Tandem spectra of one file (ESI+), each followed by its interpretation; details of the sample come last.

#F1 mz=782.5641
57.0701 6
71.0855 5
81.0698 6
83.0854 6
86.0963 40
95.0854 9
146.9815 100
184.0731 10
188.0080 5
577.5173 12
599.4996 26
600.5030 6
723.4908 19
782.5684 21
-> Lipid PC 34:1 (C42H82NO8P, [M+Na]+); chains and positions are not fixed. Elutes at 12.1 min.
Fragment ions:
782.5684: precursor
723.4908: C39H73NaO8P+ (loss of C3H9N)
599.4996: C37H68NaO4+
188.0080: C4H8NNaO4P+
146.9815: C2H5NaO4P+
95.0854: C7H11+
86.0963: C5H12N+
83.0854: C6H11+
81.0698: C6H9+
71.0855: C5H11+
57.0701: C4H9+

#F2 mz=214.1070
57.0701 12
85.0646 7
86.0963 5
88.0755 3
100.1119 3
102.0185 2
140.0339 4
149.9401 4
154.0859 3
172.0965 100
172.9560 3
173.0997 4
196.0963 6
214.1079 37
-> Ion formula C10H16NO4+; adduct and structure open. Elutes at 12.1 min.
Fragment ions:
214.1079: precursor
196.0963: C10H14NO3+ (loss of H2O)
172.0965: C8H14NO3+ (loss of C2H2O)
86.0963: C5H12N+
85.0646: C5H9O+
57.0701: C4H9+

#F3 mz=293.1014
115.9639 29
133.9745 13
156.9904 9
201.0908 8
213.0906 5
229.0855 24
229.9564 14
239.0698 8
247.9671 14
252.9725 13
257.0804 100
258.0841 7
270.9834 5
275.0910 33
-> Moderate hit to Altenuene, Oc1cc(OC)cc2c1C(=O)OC1(C)CC(O)C(O)C=C21; C15H16O6 as [M+H]+. The formula is firmer than the structure. Elutes at 12.1 min.
Fragment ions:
275.0910: C15H15O5+ (loss of H2O)
257.0804: C15H13O4+ (loss of 2 H2O)
239.0698: C15H11O3+ (loss of 3 H2O)
229.0855: C14H13O3+ (loss of CH2O2 + H2O)
213.0906: C14H13O2+ (loss of CH4O4)
201.0908: C13H13O2+ (loss of C2H4O4)

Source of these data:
Source: Alternaria
MS platform: Q Exactive
Preparation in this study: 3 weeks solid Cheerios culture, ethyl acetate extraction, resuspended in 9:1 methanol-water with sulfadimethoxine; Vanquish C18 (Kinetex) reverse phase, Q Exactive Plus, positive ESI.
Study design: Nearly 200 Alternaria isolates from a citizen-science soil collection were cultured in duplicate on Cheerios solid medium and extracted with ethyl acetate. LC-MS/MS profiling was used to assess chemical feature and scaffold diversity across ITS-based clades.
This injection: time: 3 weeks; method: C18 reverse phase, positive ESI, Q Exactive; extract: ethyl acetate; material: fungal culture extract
Data set: Chemical and Genetic Fungal Diversity
